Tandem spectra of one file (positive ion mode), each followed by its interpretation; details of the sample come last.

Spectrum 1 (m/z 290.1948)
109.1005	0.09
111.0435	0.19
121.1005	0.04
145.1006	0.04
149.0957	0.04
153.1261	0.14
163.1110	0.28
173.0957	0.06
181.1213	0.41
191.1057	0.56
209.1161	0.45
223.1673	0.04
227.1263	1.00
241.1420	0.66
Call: Ion C14H28NO5+, likely [M+NH4]+ of C14H24O5; structure open. Elutes at 8.4 min.
Fragment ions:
  109.1005 C8H13+
  111.0435 C6H7O2+
  153.1261 C10H17O+
  163.1110 C11H15O+
  173.0957 C12H13O+
  181.1213 C11H17O2+
  191.1057 C12H15O2+
  209.1161 C12H17O3+
  227.1263 C12H19O4+
  241.1420 C13H21O4+

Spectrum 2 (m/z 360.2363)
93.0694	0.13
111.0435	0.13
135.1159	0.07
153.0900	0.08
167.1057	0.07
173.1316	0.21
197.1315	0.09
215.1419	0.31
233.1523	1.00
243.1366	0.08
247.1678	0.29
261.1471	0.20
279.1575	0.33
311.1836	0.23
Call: Ion C18H34NO6+, likely [M+NH4]+ of C18H30O6; structure open. Elutes at 8.4 min.
Fragment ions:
  93.0694 C7H9+
  111.0435 C6H7O2+
  135.1159 C10H15+
  153.0900 C9H13O2+
  167.1057 C10H15O2+
  173.1316 C13H17+
  197.1315 C15H17+
  215.1419 C15H19O+
  233.1523 C15H21O2+
  243.1366 C16H19O2+
  247.1678 C16H23O2+
  261.1471 C16H21O3+
  279.1575 C16H23O4+
  311.1836 C17H27O5+

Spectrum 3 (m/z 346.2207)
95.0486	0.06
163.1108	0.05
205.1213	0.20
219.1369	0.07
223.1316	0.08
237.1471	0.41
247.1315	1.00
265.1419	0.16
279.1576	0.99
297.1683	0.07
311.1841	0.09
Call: Ion C17H32NO6+, likely [M+NH4]+ of C17H28O6; structure open. Elutes at 8.4 min.
Fragment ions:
  95.0486 C6H7O+
  163.1108 C11H15O+
  219.1369 C14H19O2+
  237.1471 C14H21O3+
  247.1315 C15H19O3+
  265.1419 C15H21O4+
  279.1576 C16H23O4+
  297.1683 C16H25O5+
  311.1841 C17H27O5+

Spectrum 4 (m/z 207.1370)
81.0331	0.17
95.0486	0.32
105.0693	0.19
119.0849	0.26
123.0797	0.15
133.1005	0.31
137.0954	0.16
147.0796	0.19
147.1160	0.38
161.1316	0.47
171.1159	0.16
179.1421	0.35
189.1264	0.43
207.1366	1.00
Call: The ion is C13H19O2+. Elutes at 8.4 min.
Fragment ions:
  81.0331 C5H5O+
  95.0486 C6H7O+
  105.0693 C8H9+
  119.0849 C9H11+
  123.0797 C8H11O+
  133.1005 C10H13+
  137.0954 C9H13O+
  147.0796 C10H11O+
  147.1160 C11H15+
  161.1316 C12H17+
  171.1159 C13H15+
  179.1421 C12H19O+
  189.1264 C13H17O+
  207.1366 precursor

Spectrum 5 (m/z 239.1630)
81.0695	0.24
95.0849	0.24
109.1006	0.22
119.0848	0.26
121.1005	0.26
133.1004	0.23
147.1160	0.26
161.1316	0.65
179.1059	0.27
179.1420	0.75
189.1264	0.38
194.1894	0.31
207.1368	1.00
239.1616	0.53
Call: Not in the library, but it fragments like Methyl jasmonate (CCC=CCC1C(=O)CCC1CC(=O)OC) offset by +14.0157 = +CH2. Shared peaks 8, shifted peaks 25. So [M+H]+ of C14H22O3. Probably one more CH2 (methylated form or homolog); the site is not known. The formula is firmer than the structure. Elutes at 8.4 min.
Fragment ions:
  81.0695 C6H9+
  95.0849 C7H11+
  109.1006 C8H13+
  119.0848 C9H11+
  121.1005 C9H13+
  133.1004 C10H13+
  147.1160 C11H15+
  161.1316 C12H17+
  179.1059 C11H15O2+
  179.1420 C12H19O+
  189.1264 C13H17O+
  207.1368 C13H19O2+
  239.1616 precursor

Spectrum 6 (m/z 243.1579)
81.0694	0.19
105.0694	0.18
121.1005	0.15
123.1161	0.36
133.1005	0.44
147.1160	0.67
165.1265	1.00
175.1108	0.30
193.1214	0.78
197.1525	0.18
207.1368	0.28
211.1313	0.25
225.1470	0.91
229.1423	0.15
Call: The ion is C13H23O4+. Elutes at 8.4 min.
Fragment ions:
  81.0694 C6H9+
  105.0694 C8H9+
  121.1005 C9H13+
  123.1161 C9H15+
  133.1005 C10H13+
  147.1160 C11H15+
  165.1265 C11H17O+
  175.1108 C12H15O+
  193.1214 C12H17O2+
  197.1525 C12H21O2+
  207.1368 C13H19O2+
  211.1313 C12H19O3+
  225.1470 C13H21O3+
  229.1423 C12H21O4+

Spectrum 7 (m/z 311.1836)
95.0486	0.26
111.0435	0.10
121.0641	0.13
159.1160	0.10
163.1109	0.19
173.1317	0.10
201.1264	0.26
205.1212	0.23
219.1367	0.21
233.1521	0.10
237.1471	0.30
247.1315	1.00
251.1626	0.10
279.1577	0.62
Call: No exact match. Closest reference: a known compound, COC(=O)C1=CC(O)C23OOC1CC2(C)CCC3C(C)C ([M+H]+ 297.1697), shifted by +14.0157 (+CH2). (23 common, 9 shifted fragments) Ion C17H27O5+, neutral C17H26O5. The scaffold is a hypothesis. May be an in-source fragment of scan 2. Elutes at 8.4 min.
Fragment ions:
  121.0641 C8H9O+
  159.1160 C12H15+
  173.1317 C13H17+
  201.1264 C14H17O+
  205.1212 C13H17O2+
  219.1367 C14H19O2+
  233.1521 C15H21O2+
  237.1471 C14H21O3+
  247.1315 C15H19O3+
  279.1577 C16H23O4+

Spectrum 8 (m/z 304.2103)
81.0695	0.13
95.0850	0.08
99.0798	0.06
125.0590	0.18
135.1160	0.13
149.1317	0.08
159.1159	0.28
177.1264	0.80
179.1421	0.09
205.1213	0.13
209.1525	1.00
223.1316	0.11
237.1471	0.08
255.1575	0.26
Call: Ion C15H30NO5+, likely [M+NH4]+ of C15H26O5; structure open. Elutes at 8.4 min.
Fragment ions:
  81.0695 C6H9+
  95.0850 C7H11+
  99.0798 C6H11O+
  125.0590 C7H9O2+
  135.1160 C10H15+
  149.1317 C11H17+
  159.1159 C12H15+
  177.1264 C12H17O+
  179.1421 C12H19O+
  205.1213 C13H17O2+
  209.1525 C13H21O2+
  223.1316 C13H19O3+
  237.1471 C14H21O3+
  255.1575 C14H23O4+

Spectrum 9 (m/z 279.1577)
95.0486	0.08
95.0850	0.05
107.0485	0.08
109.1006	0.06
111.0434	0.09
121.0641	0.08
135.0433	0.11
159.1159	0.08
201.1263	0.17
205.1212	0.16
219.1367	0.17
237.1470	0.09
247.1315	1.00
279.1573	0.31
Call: The ion is C16H23O4+. Elutes at 8.4 min.
Fragment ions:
  95.0486 C6H7O+
  95.0850 C7H11+
  107.0485 C7H7O+
  109.1006 C8H13+
  111.0434 C6H7O2+
  121.0641 C8H9O+
  135.0433 C8H7O2+
  159.1159 C12H15+
  201.1263 C14H17O+
  205.1212 C13H17O2+
  219.1367 C14H19O2+
  237.1470 C14H21O3+
  247.1315 C15H19O3+
  279.1573 precursor

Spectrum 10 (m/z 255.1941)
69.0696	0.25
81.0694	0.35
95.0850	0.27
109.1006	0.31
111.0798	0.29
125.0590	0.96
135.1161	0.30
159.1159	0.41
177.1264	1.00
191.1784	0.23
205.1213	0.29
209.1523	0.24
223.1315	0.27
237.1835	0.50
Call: The ion is C15H27O3+. Elutes at 8.4 min.
Fragment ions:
  69.0696 C5H9+
  81.0694 C6H9+
  95.0850 C7H11+
  109.1006 C8H13+
  111.0798 C7H11O+
  125.0590 C7H9O2+
  135.1161 C10H15+
  159.1159 C12H15+
  177.1264 C12H17O+
  191.1784 C14H23+
  209.1523 C13H21O2+
  237.1835 C15H25O2+

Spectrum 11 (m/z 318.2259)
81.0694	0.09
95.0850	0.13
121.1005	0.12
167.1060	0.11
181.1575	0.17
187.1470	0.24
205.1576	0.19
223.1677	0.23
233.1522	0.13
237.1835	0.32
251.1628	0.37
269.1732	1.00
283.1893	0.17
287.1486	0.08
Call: Ion C16H32NO5+, likely [M+NH4]+ of C16H28O5; structure open. Elutes at 8.4 min.
Fragment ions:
  81.0694 C6H9+
  95.0850 C7H11+
  121.1005 C9H13+
  167.1060 C10H15O2+
  181.1575 C12H21O+
  187.1470 C14H19+
  205.1576 C14H21O+
  223.1677 C14H23O2+
  233.1522 C15H21O2+
  237.1835 C15H25O2+
  251.1628 C15H23O3+
  269.1732 C15H25O4+
  283.1893 C16H27O4+

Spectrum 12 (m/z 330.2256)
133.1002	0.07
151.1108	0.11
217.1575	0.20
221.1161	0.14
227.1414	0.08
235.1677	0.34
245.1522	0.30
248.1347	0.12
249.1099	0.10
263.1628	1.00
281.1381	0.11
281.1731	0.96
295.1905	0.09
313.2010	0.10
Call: Ion C17H32NO5+, likely [M+NH4]+ of C17H28O5; structure open. Elutes at 8.4 min.
Fragment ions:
  133.1002 C10H13+
  151.1108 C10H15O+
  217.1575 C15H21O+
  227.1414 C16H19O+
  235.1677 C15H23O2+
  245.1522 C16H21O2+
  263.1628 C16H23O3+
  281.1731 C16H25O4+

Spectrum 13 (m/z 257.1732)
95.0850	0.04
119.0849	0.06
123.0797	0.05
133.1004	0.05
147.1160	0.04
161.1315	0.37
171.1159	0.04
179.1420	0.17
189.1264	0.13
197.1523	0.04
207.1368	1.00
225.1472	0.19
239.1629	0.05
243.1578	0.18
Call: The ion is C14H25O4+. Elutes at 8.5 min.
Fragment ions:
  119.0849 C9H11+
  123.0797 C8H11O+
  133.1004 C10H13+
  161.1315 C12H17+
  179.1420 C12H19O+
  189.1264 C13H17O+
  197.1523 C12H21O2+
  207.1368 C13H19O2+
  225.1472 C13H21O3+
  239.1629 C14H23O3+
  243.1578 C13H23O4+

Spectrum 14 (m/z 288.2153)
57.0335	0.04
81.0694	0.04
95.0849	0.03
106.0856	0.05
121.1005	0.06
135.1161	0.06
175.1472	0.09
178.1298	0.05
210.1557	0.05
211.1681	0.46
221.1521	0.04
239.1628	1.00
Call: The ion is C15H30NO4+. Elutes at 8.5 min.
Fragment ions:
  57.0335 C3H5O+
  121.1005 C9H13+
  135.1161 C10H15+
  175.1472 C13H19+
  211.1681 C13H23O2+
  239.1628 C14H23O3+

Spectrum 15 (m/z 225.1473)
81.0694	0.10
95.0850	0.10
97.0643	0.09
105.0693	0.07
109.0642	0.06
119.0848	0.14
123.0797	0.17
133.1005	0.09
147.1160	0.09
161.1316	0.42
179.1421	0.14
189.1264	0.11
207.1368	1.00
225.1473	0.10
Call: The ion is C13H21O3+. May be an in-source fragment of scan 13. Elutes at 8.5 min.
Fragment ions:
  81.0694 C6H9+
  95.0850 C7H11+
  97.0643 C6H9O+
  105.0693 C8H9+
  109.0642 C7H9O+
  119.0848 C9H11+
  123.0797 C8H11O+
  133.1005 C10H13+
  147.1160 C11H15+
  161.1316 C12H17+
  179.1421 C12H19O+
  189.1264 C13H17O+
  207.1368 C13H19O2+
  225.1473 precursor

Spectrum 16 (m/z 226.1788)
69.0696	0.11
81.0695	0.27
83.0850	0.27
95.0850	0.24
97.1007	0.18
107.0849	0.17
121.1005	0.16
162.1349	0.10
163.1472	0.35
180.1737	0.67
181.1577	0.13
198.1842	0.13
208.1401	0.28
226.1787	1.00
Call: The ion is C13H24NO2+. Elutes at 8.5 min.
Fragment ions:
  69.0696 C5H9+
  81.0695 C6H9+
  83.0850 C6H11+
  95.0850 C7H11+
  97.1007 C7H13+
  107.0849 C8H11+
  121.1005 C9H13+
  163.1472 C12H19+
  180.1737 C12H22N+
  181.1577 C12H21O+
  198.1842 C12H24NO+
  226.1787 precursor
Structure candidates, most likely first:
  13-amino-13-oxotridecanoic acid, NC(=O)CCCCCCCCCCCC(=O)O as [M+H-H2O]+ (in silico): 0.09
  azacyclotetradecane-2,14-dione, O=C1CCCCCCCCCCCC(=O)N1 as [M+H]+: 0.03
  12-(methylamino)-12-oxododecanoic acid, CNC(=O)CCCCCCCCCCC(=O)O as [M+H-H2O]+: 0.03
  something else: 0.85

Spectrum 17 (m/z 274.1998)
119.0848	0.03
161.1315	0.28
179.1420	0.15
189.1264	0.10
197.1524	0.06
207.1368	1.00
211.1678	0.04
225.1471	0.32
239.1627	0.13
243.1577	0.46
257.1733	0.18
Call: The ion is C14H28NO4+. Elutes at 8.5 min.
Fragment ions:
  161.1315 C12H17+
  179.1420 C12H19O+
  189.1264 C13H17O+
  197.1524 C12H21O2+
  207.1368 C13H19O2+
  211.1678 C13H23O2+
  225.1471 C13H21O3+
  239.1627 C14H23O3+
  243.1577 C13H23O4+
  257.1733 C14H25O4+

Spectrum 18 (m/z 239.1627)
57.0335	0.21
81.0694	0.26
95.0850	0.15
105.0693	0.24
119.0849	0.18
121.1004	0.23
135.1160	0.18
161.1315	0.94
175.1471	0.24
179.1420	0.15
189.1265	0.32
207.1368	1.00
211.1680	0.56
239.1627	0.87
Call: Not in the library, but it fragments like Methyl jasmonate (CCC=CCC1C(=O)CCC1CC(=O)OC) offset by +14.0157 = +CH2. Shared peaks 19, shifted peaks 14. Ion C14H23O3+, neutral C14H22O3. The formula is firmer than the structure. Co-elutes with scan 14, which gives this ion as a fragment: possibly formed in the source. Elutes at 8.5 min.
Fragment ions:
  57.0335 C3H5O+
  81.0694 C6H9+
  95.0850 C7H11+
  105.0693 C8H9+
  119.0849 C9H11+
  121.1004 C9H13+
  135.1160 C10H15+
  161.1315 C12H17+
  175.1471 C13H19+
  179.1420 C12H19O+
  189.1265 C13H17O+
  207.1368 C13H19O2+
  239.1627 precursor

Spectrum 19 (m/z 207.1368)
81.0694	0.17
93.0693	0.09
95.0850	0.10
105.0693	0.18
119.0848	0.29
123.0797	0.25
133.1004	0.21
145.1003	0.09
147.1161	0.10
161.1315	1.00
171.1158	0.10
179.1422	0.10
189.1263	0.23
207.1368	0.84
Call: The ion is C13H19O2+. Elutes at 8.5 min.
Fragment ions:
  81.0694 C6H9+
  93.0693 C7H9+
  95.0850 C7H11+
  105.0693 C8H9+
  119.0848 C9H11+
  123.0797 C8H11O+
  133.1004 C10H13+
  145.1003 C11H13+
  147.1161 C11H15+
  161.1315 C12H17+
  171.1158 C13H15+
  179.1422 C12H19O+
  189.1263 C13H17O+
  207.1368 precursor

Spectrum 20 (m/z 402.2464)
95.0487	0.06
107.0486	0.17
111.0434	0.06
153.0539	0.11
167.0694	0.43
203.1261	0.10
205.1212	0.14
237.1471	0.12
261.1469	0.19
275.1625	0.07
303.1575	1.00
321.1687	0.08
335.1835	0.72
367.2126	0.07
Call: Ion C20H36NO7+, likely [M+NH4]+ of C20H32O7; structure open. Elutes at 8.5 min.
Fragment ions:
  95.0487 C6H7O+
  107.0486 C7H7O+
  111.0434 C6H7O2+
  153.0539 C8H9O3+
  167.0694 C9H11O3+
  203.1261 C10H19O4+
  205.1212 C13H17O2+
  237.1471 C14H21O3+
  275.1625 C17H23O3+
  303.1575 C18H23O4+
  321.1687 C18H25O5+
  335.1835 C19H27O5+

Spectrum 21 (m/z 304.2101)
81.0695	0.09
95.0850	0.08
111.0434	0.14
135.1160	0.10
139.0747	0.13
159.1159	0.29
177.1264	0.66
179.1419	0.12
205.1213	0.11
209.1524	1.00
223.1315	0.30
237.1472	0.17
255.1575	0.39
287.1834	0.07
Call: The ion is C15H30NO5+. Elutes at 8.5 min.
Fragment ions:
  81.0695 C6H9+
  95.0850 C7H11+
  111.0434 C6H7O2+
  135.1160 C10H15+
  139.0747 C8H11O2+
  159.1159 C12H15+
  177.1264 C12H17O+
  179.1419 C12H19O+
  205.1213 C13H17O2+
  209.1524 C13H21O2+
  223.1315 C13H19O3+
  237.1472 C14H21O3+
  255.1575 C14H23O4+
  287.1834 C15H27O5+

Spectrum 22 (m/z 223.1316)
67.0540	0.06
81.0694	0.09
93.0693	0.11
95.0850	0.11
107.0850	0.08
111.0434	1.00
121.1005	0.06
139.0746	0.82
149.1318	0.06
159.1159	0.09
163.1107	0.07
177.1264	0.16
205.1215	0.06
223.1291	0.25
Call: The ion is C13H19O3+. Elutes at 8.5 min.
Fragment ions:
  67.0540 C5H7+
  81.0694 C6H9+
  93.0693 C7H9+
  95.0850 C7H11+
  107.0850 C8H11+
  111.0434 C6H7O2+
  121.1005 C9H13+
  139.0746 C8H11O2+
  149.1318 C11H17+
  159.1159 C12H15+
  163.1107 C11H15O+
  177.1264 C12H17O+
  205.1215 C13H17O2+
  223.1291 precursor

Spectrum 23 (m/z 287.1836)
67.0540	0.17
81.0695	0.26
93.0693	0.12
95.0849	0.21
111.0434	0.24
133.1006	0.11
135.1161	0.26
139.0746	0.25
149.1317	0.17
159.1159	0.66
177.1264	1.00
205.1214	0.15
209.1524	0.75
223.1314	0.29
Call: Ion C15H27O5+, likely [M+H]+ of C15H26O5; structure open. Elutes at 8.5 min.
Fragment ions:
  67.0540 C5H7+
  81.0695 C6H9+
  93.0693 C7H9+
  95.0849 C7H11+
  111.0434 C6H7O2+
  133.1006 C10H13+
  135.1161 C10H15+
  139.0746 C8H11O2+
  149.1317 C11H17+
  159.1159 C12H15+
  177.1264 C12H17O+
  205.1214 C13H17O2+
  209.1524 C13H21O2+
  223.1314 C13H19O3+

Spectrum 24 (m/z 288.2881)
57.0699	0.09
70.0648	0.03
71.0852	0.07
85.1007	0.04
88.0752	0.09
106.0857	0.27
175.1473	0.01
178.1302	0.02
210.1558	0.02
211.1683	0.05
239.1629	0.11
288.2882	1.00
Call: The ion is C17H38NO2+. Elutes at 8.5 min.
Fragment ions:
  57.0699 C4H9+
  71.0852 C5H11+
  85.1007 C6H13+
  288.2882 precursor

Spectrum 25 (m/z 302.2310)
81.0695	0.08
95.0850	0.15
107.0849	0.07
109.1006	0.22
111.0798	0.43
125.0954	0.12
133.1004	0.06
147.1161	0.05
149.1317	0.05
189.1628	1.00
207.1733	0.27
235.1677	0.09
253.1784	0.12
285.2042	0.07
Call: The ion is C16H32NO4+. Elutes at 8.5 min.
Fragment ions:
  81.0695 C6H9+
  95.0850 C7H11+
  107.0849 C8H11+
  109.1006 C8H13+
  111.0798 C7H11O+
  125.0954 C8H13O+
  133.1004 C10H13+
  147.1161 C11H15+
  149.1317 C11H17+
  189.1628 C14H21+
  207.1733 C14H23O+
  235.1677 C15H23O2+
  253.1784 C15H25O3+
  285.2042 C16H29O4+

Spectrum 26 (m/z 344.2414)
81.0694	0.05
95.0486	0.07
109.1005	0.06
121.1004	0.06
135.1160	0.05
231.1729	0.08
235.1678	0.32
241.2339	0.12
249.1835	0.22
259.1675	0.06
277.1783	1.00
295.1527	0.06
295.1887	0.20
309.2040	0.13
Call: Ion C18H34NO5+, likely [M+NH4]+ of C18H30O5; structure open. Elutes at 8.5 min.
Fragment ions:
  81.0694 C6H9+
  95.0486 C6H7O+
  109.1005 C8H13+
  121.1004 C9H13+
  135.1160 C10H15+
  231.1729 C16H23O+
  235.1678 C15H23O2+
  249.1835 C16H25O2+
  259.1675 C17H23O2+
  277.1783 C17H25O3+
  295.1887 C17H27O4+
  309.2040 C18H29O4+

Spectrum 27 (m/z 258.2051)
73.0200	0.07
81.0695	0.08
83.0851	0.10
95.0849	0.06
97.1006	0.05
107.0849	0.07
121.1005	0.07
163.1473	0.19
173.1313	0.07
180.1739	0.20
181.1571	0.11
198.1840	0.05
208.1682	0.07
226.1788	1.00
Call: Ion C14H28NO3+, likely [M+H]+ of C14H27NO3; structure open. Class: Fatty Acyls. Elutes at 8.6 min.
Fragment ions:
  81.0695 C6H9+
  83.0851 C6H11+
  95.0849 C7H11+
  97.1006 C7H13+
  107.0849 C8H11+
  121.1005 C9H13+
  163.1473 C12H19+
  173.1313 C13H17+
  180.1739 C12H22N+
  181.1571 C12H21O+
  198.1840 C12H24NO+
  208.1682 C13H22NO+
  226.1788 C13H24NO2+
Structure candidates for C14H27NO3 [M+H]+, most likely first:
  COC(=O)CCCCCCCCCCCC(N)=O (in silico): 0.09
  14-amino-14-oxotetradecanoic acid, NC(=O)CCCCCCCCCCCCC(=O)O (in silico): 0.03
  something else: 0.88

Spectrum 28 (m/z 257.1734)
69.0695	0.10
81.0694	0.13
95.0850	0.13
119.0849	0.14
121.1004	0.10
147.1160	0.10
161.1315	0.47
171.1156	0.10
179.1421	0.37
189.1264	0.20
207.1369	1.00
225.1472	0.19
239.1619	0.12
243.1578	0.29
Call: The ion is C14H25O4+. Elutes at 8.6 min.
Fragment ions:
  69.0695 C5H9+
  81.0694 C6H9+
  95.0850 C7H11+
  119.0849 C9H11+
  121.1004 C9H13+
  147.1160 C11H15+
  161.1315 C12H17+
  171.1156 C13H15+
  179.1421 C12H19O+
  189.1264 C13H17O+
  207.1369 C13H19O2+
  225.1472 C13H21O3+
  239.1619 C14H23O3+
  243.1578 C13H23O4+

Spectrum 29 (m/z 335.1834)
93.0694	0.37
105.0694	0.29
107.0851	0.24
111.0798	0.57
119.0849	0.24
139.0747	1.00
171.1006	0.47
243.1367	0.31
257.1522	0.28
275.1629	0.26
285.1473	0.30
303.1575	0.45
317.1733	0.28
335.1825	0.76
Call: The ion is C19H27O5+. Elutes at 8.6 min.
Fragment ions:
  93.0694 C7H9+
  105.0694 C8H9+
  107.0851 C8H11+
  111.0798 C7H11O+
  119.0849 C9H11+
  139.0747 C8H11O2+
  171.1006 C9H15O3+
  243.1367 C16H19O2+
  257.1522 C17H21O2+
  275.1629 C17H23O3+
  285.1473 C18H21O3+
  303.1575 C18H23O4+
  317.1733 C19H25O4+
  335.1825 precursor

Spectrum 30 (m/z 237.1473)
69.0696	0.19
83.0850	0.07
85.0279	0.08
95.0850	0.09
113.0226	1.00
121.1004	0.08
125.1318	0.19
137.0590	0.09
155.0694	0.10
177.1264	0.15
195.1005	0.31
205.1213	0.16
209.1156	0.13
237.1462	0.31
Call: The ion is C14H21O3+. Elutes at 8.6 min.
Fragment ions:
  69.0696 C5H9+
  83.0850 C6H11+
  85.0279 C4H5O2+
  95.0850 C7H11+
  113.0226 C5H5O3+
  121.1004 C9H13+
  125.1318 C9H17+
  137.0590 C8H9O2+
  155.0694 C8H11O3+
  177.1264 C12H17O+
  195.1005 C11H15O3+
  205.1213 C13H17O2+
  209.1156 C12H17O3+
  237.1462 precursor

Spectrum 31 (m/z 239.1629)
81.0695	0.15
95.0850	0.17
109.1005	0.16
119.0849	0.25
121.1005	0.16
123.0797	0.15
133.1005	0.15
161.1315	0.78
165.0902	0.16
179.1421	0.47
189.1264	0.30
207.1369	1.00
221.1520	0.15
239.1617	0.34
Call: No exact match. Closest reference: Methyl jasmonate, CCC=CCC1C(=O)CCC1CC(=O)OC ([M+H]+ 225.1485), shifted by +14.0157 (+CH2). 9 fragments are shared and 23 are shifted. That gives C14H22O3 ([M+H]+). Probably one more CH2 (methylated form or homolog); the site is not known. The formula is firmer than the structure. Elutes at 8.6 min.
Fragment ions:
  81.0695 C6H9+
  95.0850 C7H11+
  109.1005 C8H13+
  119.0849 C9H11+
  121.1005 C9H13+
  123.0797 C8H11O+
  133.1005 C10H13+
  161.1315 C12H17+
  165.0902 C10H13O2+
  179.1421 C12H19O+
  189.1264 C13H17O+
  207.1369 C13H19O2+
  221.1520 C14H21O2+
  239.1617 precursor

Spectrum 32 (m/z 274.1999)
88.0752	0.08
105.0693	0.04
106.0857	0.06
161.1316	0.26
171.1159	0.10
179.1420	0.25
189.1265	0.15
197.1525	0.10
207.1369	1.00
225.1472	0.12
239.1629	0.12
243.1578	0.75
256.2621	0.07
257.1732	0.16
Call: The ion is C14H28NO4+. Elutes at 8.6 min.
Fragment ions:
  105.0693 C8H9+
  161.1316 C12H17+
  171.1159 C13H15+
  179.1420 C12H19O+
  189.1265 C13H17O+
  197.1525 C12H21O2+
  207.1369 C13H19O2+
  225.1472 C13H21O3+
  239.1629 C14H23O3+
  243.1578 C13H23O4+
  257.1732 C14H25O4+

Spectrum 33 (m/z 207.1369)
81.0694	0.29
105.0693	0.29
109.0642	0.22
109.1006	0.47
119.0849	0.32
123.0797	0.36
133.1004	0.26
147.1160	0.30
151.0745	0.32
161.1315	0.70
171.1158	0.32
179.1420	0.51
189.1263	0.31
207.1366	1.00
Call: The ion is C13H19O2+. Elutes at 8.6 min.
Fragment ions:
  81.0694 C6H9+
  105.0693 C8H9+
  109.0642 C7H9O+
  109.1006 C8H13+
  119.0849 C9H11+
  123.0797 C8H11O+
  133.1004 C10H13+
  147.1160 C11H15+
  151.0745 C9H11O2+
  161.1315 C12H17+
  171.1158 C13H15+
  179.1420 C12H19O+
  189.1263 C13H17O+
  207.1366 precursor

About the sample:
Source given for the study: environmental samples
Study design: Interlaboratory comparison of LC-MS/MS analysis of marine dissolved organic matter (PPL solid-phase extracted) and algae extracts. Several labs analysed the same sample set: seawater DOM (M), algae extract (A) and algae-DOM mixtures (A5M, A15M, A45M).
This injection: extract: PPL solid-phase extraction; material: algae extract 5% in marine DOM; method: laboratory 30
Dataset: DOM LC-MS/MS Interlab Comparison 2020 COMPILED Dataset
